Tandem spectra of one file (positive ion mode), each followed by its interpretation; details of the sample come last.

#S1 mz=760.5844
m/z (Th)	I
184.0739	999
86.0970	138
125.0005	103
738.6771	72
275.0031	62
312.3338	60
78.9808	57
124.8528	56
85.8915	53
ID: Level 3: PC 34:1 | C42H82NO8P | [M+H]+. Retention time: 9.7 min.
Peak formulas, by exact mass: m/z 86.0970 C5H12N+ | m/z 125.0005 C2H6O4P+ | m/z 184.0739 C5H15NO4P+

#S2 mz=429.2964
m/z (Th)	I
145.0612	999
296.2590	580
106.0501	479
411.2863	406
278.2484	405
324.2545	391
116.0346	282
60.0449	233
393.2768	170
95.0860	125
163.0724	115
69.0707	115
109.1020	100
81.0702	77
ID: C22H41N2O6+; most likely C22H40N2O6 as [M+H]+. No structure assigned. Likely class: Carboxylic acids and derivatives. Confidence 0.94. Retention time: 9.2 min.
Peak formulas, by exact mass: m/z 60.0449 C2H6NO+ | m/z 69.0707 C5H9+ | m/z 81.0702 C6H9+ | m/z 95.0860 C7H11+ | m/z 106.0501 C3H8NO3+ | m/z 109.1020 C8H13+ | m/z 116.0346 C4H6NO3+ | m/z 145.0612 C5H9N2O3+ | m/z 163.0724 C5H11N2O4+ | m/z 278.2484 C18H32NO+ (C4H9NO5 lost) | m/z 296.2590 C18H34NO2+ (C4H7NO4 lost) | m/z 324.2545 C19H34NO3+ (C3H7NO3 lost) | m/z 393.2768 C22H37N2O4+ (2 H2O lost) | m/z 411.2863 C22H39N2O5+ (H2O lost)

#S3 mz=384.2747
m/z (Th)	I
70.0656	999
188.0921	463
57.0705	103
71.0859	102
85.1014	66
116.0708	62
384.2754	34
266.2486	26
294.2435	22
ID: C21H38NO5+; most likely C21H37NO5 as [M+H]+. No structure assigned. Likely class: Carboxylic acids and derivatives. Confidence 0.84. Retention time: 9.6 min.
Peak formulas, by exact mass: m/z 57.0705 C4H9+ | m/z 70.0656 C4H8N+ | m/z 71.0859 C5H11+ | m/z 85.1014 C6H13+ | m/z 116.0708 C5H10NO2+ | m/z 188.0921 C8H14NO4+ (C13H24O lost) | m/z 384.2754 C21H38NO5+ precursor

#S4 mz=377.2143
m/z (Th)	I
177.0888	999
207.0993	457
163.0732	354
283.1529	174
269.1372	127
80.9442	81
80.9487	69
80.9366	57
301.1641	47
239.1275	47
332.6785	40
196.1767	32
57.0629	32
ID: Level 2: C14H28N6O6 | [M+H]+ | O(C)CN(COC)c1nc(N(CO)COC)nc(N(COC)COC)n1. Retention time: 2.5 min.
Peak formulas, by exact mass: m/z 163.0732 C6H7N6+ | m/z 177.0888 C7H9N6+ | m/z 207.0993 C8H11N6O+ (C6H18O5 lost) | m/z 269.1372 C12H19N3O4+• | m/z 283.1529 C11H19N6O3+ (C3H10O3 lost)

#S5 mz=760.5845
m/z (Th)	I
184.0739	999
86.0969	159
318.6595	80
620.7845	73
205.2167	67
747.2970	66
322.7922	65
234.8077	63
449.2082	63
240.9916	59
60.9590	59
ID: Level 3: PC 34:1 | C42H82NO8P | [M+H]+. Retention time: 10.0 min.
Peak formulas, by exact mass: m/z 86.0969 C5H12N+ | m/z 184.0739 C5H15NO4P+

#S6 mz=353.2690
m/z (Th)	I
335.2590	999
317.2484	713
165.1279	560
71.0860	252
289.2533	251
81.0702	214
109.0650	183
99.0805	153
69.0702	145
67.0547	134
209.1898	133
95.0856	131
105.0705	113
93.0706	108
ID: C21H37O4+; most likely C21H36O4 as [M+H]+. No structure assigned. Confidence 0.91. Retention time: 9.5 min.
Peak formulas, by exact mass: m/z 67.0547 C5H7+ | m/z 69.0702 C5H9+ | m/z 71.0860 C5H11+ | m/z 81.0702 C6H9+ | m/z 93.0706 C7H9+ | m/z 95.0856 C7H11+ | m/z 99.0805 C6H11O+ | m/z 105.0705 C8H9+ | m/z 109.0650 C7H9O+ | m/z 165.1279 C11H17O+ (C10H20O3 lost) | m/z 209.1898 C14H25O+ (C7H12O3 lost) | m/z 289.2533 C20H33O+ (CH2O2 + H2O lost) | m/z 317.2484 C21H33O2+ (2 H2O lost) | m/z 335.2590 C21H35O3+ (H2O lost)

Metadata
Source: Cyanobacteria
MS platform: Q Exactive
This injection: method: Q Exactive positive, data-dependent top 11
Data set: Cyanobacteria 2286 metabolomics on Q Exactive
